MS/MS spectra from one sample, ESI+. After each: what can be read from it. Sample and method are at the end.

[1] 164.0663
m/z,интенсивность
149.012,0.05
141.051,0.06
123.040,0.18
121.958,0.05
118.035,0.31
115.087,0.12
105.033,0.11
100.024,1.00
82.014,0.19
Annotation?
No annotation. It comes off at 6.6 min.

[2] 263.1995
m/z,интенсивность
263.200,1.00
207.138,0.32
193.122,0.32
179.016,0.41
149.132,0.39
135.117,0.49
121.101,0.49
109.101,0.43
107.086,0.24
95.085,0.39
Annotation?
Ion formula C17H27O2+; adduct and structure open. Estimated probability 0.99. It comes off at 6.4 min.

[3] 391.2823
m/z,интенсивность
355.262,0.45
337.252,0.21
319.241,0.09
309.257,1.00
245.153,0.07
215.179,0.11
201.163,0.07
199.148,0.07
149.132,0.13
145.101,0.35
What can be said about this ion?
Neutral formula C24H38O4 ([M+H]+); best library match 12-Ketolithocholic acid, SMILES CC(CCC(=O)O)C1CCC2C3CCC4CC(O)CCC4(C)C3CC(=O)C12C. Belongs to Steroids and steroid derivatives. It comes off at 6.2 min.

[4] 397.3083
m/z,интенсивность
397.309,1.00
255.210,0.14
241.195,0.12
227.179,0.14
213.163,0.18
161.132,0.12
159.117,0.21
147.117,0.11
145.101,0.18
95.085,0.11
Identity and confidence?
Ion formula C27H41O2+; adduct and structure open. Class: Steroids and steroid derivatives. Estimated probability 1.00. It comes off at 6.7 min.

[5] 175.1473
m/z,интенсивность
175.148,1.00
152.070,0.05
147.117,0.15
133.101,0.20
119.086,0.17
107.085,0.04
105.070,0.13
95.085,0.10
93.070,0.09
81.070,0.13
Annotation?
Ion formula C13H19+; adduct and structure open. Estimated probability 1.00. It comes off at 6.7 min.

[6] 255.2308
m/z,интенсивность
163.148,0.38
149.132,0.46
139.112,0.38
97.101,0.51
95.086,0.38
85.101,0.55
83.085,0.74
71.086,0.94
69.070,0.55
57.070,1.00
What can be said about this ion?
Ion formula C16H31O2+; adduct and structure open. Class: Fatty Acyls. Estimated probability 1.00. It comes off at 6.8 min.

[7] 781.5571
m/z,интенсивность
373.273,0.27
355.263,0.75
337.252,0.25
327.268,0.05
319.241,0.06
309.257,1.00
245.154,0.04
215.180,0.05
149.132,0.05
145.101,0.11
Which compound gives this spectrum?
Ion formula C48H77O8+; adduct and structure open. Class: Steroids and steroid derivatives. Estimated probability 0.99. It comes off at 6.2 min.
Possible structures for C24H38O4 [2M+H]+ (probability): 12-Ketolithocholic acid, CC(CCC(=O)O)C1CCC2C3CCC4CC(O)CCC4(C)C3CC(=O)C12C, p=0.30; 7beta-Hydroxy-12-oxo-5beta-cholan-24-oic Acid, CC(CCC(=O)O)C1CCC2C3C(O)CC4CCCCC4(C)C3CC(=O)C12C, p=0.04; something else, p=0.66

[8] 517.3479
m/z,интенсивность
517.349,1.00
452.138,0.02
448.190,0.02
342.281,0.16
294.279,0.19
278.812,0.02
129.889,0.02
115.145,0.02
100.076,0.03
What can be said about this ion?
No annotation. It comes off at 6.4 min.

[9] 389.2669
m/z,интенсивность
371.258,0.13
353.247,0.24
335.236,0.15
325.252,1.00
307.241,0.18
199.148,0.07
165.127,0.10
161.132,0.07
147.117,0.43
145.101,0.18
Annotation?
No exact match. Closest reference: Dehydrocholic acid, CC(CCC(=O)O)C1CCC2C3C(=O)CC4CC(=O)CCC4(C)C3CC(=O)C12C ([M+H]+ 403.2479), shifted by -13.9793 (+H2 -O). 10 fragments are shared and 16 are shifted. Formula C24H36O4, [M+H]+. The link is tentative. It comes off at 6.3 min.

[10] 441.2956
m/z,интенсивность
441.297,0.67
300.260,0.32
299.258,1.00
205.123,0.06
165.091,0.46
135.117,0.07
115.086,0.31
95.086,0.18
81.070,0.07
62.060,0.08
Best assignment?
Ion formula C26H42NaO4+; adduct and structure open. Class: Steroids and steroid derivatives. This ion alone may not settle the call. Estimated probability 0.94. It comes off at 6.4 min.

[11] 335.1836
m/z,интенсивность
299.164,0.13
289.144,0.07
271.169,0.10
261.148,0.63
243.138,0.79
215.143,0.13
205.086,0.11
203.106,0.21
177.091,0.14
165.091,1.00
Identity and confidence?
Ion formula C19H27O5+; adduct and structure open. Estimated probability 0.99. It comes off at 6.3 min.

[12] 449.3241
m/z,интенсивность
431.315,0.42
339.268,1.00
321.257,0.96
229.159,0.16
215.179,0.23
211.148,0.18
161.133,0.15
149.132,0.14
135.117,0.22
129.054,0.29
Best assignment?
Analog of glycodeoxycholic acid (CC(CCC(=O)NCC(=O)O)C1CCC2C3CCC4CC(O)CCC4(C)C3CC(O)C12C); mass difference -0.9952, +CH -N. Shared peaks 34, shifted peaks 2. Likely C27H44O5, observed as [M+H]+. The link is tentative. It comes off at 6.2 min.

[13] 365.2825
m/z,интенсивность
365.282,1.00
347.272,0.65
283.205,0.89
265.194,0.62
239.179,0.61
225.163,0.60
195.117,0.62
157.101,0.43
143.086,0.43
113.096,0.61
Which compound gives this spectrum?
Ion formula C26H37O+; adduct and structure open. Estimated probability 0.99. It comes off at 6.4 min.

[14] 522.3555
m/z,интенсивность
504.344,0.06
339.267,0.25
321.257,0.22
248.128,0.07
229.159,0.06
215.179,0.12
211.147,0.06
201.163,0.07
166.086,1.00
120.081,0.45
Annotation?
[M+H-H2O]+, C33H49NO5, CC(CCC(=O)NC(Cc1ccccc1)C(=O)O)C1CCC2C3C(O)CC4CC(O)CCC4(C)C3CCC12C, Phenylalanine conjugated chenodeoxycholic acid [level 2] Could also be Phe-DCA (CC(CCC(=O)NC(Cc1ccccc1)C(=O)O)C1CCC2C3CCC4CC(O)CCC4(C)C3CC(O)C12C). It comes off at 6.3 min.

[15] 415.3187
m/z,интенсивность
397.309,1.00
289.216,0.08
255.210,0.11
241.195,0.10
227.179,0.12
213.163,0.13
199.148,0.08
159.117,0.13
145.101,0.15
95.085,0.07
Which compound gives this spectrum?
[M+H-2H2O]+, C27H46O5, C12CCC(C(C)CCCC(C)C(=O)O)C1(C)C(O)CC1C2C(O)CC2CC(O)CCC21C, trihydroxycholestanoic acid [level 2]. It comes off at 6.7 min.

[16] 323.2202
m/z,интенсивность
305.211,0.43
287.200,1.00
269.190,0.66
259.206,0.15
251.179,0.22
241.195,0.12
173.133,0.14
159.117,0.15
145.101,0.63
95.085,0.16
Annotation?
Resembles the [M+H-H2O]+ spectrum of aphidicolin (CC1(CO)C(O)CCC2(C)C1CCC1CC3CC12CCC3(O)CO, m/z 321.2424); the precursor differs by +O -CH2. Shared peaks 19, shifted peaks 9. That gives C19H31O4+. The link is tentative. It comes off at 6.5 min.

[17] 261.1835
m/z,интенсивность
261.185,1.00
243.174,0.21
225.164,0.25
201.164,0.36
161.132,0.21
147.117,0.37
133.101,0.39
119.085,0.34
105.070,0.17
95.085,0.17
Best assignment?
Ion formula C17H25O2+; adduct and structure open. Estimated probability 1.00. It comes off at 6.7 min.

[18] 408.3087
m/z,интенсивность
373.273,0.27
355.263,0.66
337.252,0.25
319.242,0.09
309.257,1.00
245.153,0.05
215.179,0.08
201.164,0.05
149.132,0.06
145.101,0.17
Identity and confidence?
Tentative: 12-Ketolithocholic acid (C24H38O4, [M+NH4]+), CC(CCC(=O)O)C1CCC2C3CCC4CC(O)CCC4(C)C3CC(=O)C12C, or a close isomer. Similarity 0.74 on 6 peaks. It comes off at 6.2 min.

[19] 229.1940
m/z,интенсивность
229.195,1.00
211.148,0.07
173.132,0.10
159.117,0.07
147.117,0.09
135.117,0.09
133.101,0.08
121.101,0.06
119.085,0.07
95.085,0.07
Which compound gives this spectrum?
Ion formula C17H25+; adduct and structure open. Estimated probability 0.98. It comes off at 6.7 min.

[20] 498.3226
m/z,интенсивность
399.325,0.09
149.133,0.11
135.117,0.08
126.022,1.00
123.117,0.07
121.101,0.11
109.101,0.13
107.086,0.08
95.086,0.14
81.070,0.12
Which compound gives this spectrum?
Ion formula C27H48NO5S+; adduct and structure open. Estimated probability 0.97. It comes off at 6.5 min.

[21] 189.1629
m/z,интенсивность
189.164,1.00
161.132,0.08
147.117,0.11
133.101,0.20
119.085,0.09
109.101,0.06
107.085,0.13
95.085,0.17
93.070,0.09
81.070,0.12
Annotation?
Ion formula C14H21+; adduct and structure open. Estimated probability 1.00. It comes off at 6.7 min.

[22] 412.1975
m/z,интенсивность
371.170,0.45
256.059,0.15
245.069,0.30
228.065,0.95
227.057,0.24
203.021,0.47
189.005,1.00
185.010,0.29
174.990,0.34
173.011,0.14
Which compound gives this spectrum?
Unassigned. It comes off at 6.6 min.

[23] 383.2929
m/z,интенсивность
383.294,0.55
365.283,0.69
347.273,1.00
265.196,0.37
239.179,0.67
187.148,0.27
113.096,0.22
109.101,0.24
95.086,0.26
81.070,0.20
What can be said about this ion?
Ion formula C26H39O2+; adduct and structure open. Class: Steroids and steroid derivatives. Estimated probability 0.99. It comes off at 6.4 min.
Possible structures (probability): CC(=O)CCCC(C)C1CCC2C3=CC=C4CC(O)CC(O)C4(C)C3CCC21C as [M+H-H2O]+, p=0.09; CC(C=CC(C)C1CC(O)C2=C3CC(O)C4CC(O)CCC4(C)C3CCC21C)CO as [M+H-2H2O]+, p=0.03; something else, p=0.88

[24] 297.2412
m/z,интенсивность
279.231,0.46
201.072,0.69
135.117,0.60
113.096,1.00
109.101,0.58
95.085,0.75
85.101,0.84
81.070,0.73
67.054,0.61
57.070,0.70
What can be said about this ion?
Ion formula C18H33O3+; adduct and structure open. Estimated probability 1.00. It comes off at 6.6 min.

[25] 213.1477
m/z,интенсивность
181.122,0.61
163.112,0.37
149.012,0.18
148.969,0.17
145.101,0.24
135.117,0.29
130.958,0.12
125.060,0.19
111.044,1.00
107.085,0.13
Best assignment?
Ion formula C12H21O3+; adduct and structure open. Estimated probability 1.00. It comes off at 6.6 min.

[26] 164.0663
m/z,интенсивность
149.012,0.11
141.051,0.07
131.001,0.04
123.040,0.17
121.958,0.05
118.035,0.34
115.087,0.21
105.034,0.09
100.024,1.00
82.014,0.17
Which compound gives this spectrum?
Unassigned. It comes off at 6.4 min.

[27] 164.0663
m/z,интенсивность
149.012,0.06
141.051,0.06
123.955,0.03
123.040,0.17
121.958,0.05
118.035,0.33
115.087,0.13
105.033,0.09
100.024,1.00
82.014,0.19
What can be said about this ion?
Unknown. It comes off at 6.5 min.

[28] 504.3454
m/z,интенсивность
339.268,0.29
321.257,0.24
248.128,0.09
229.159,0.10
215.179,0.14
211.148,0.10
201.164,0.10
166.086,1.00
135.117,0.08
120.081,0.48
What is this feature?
Putatively Phe-DCA (C33H49NO5, [M+H-2H2O]+): CC(CCC(=O)NC(Cc1ccccc1)C(=O)O)C1CCC2C3CCC4CC(O)CCC4(C)C3CC(O)C12C The isomer Phenylalanine conjugated chenodeoxycholic acid (CC(CCC(=O)NC(Cc1ccccc1)C(=O)O)C1CCC2C3C(O)CC4CC(O)CCC4(C)C3CCC12C) fits about as well. It comes off at 6.4 min.

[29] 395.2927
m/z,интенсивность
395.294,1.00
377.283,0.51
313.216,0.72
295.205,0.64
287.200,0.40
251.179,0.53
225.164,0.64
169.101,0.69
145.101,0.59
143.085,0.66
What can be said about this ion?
Ion formula C27H39O2+; adduct and structure open. Estimated probability 0.99. It comes off at 6.3 min.

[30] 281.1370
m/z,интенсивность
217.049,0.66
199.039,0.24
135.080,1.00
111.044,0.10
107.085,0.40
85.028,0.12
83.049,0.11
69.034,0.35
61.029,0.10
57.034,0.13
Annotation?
Ion formula C15H21O5+; adduct and structure open. Estimated probability 0.99. It comes off at 6.3 min.

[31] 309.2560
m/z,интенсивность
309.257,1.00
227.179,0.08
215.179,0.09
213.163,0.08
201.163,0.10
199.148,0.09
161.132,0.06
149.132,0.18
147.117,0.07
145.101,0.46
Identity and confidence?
Ion formula C23H33+; adduct and structure open. May be an in-source fragment. Estimated probability 0.98. It comes off at 6.2 min.

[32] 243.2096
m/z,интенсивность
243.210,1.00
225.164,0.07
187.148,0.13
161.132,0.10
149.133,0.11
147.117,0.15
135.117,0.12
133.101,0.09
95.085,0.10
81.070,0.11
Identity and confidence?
Ion formula C18H27+; adduct and structure open. Estimated probability 1.00. It comes off at 6.7 min.

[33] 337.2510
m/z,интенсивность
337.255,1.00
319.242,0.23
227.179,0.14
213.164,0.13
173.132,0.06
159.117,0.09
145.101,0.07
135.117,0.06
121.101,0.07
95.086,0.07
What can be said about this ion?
Unassigned. It comes off at 6.4 min.

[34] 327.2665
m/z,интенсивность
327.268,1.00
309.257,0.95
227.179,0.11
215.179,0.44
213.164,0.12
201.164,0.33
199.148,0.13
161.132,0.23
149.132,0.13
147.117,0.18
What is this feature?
Ion formula C23H35O+; adduct and structure open. Class: Steroids and steroid derivatives. May be an in-source fragment. Estimated probability 0.98. It comes off at 6.2 min.

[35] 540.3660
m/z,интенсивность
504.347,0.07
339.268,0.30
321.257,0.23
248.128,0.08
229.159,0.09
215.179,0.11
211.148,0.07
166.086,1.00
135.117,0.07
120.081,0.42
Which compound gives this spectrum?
Neutral formula C33H49NO5 ([M+H]+); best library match Phe-DCA, SMILES CC(CCC(=O)NC(Cc1ccccc1)C(=O)O)C1CCC2C3CCC4CC(O)CCC4(C)C3CC(O)C12C. Alternative with the same formula: Phe-HDCA (CC(CCC(=O)NC(Cc1ccccc1)C(=O)O)C1CCC2C3CC(O)C4CC(O)CCC4(C)C3CCC12C). It comes off at 6.4 min.

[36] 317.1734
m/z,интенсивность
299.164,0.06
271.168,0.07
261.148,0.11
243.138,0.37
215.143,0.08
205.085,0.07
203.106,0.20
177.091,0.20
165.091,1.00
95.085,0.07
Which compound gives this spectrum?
Ion formula C19H25O4+; adduct and structure open. Class: Benzopyrans. Estimated probability 1.00. It comes off at 6.3 min.
Possible structures for C19H24O4 [M+H]+ (probability): CC(=CC=CC1(C)CCc2c(C)c(O)c(C)c(C)c2O1)C(=O)O (in silico), p=0.14; something else, p=0.86

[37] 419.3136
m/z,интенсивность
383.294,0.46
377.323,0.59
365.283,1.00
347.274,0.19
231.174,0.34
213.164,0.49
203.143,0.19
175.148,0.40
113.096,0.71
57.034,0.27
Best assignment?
Ion formula C26H43O4+; adduct and structure open. Class: Steroids and steroid derivatives. Estimated probability 0.96. It comes off at 6.5 min.

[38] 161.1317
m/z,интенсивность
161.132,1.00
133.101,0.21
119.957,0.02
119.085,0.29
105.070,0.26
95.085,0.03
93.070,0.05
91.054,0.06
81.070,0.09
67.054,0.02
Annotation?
Ion formula C12H17+; adduct and structure open. Estimated probability 0.99. It comes off at 6.7 min.

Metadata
Organism or sample type: Panthera leo
Acquired on: Q Exactive
Sample: material: feces; extract: 50% methanol; method: LC-MS/MS, Q Exactive, DDA
Project: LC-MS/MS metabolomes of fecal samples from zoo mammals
Tags: Feces
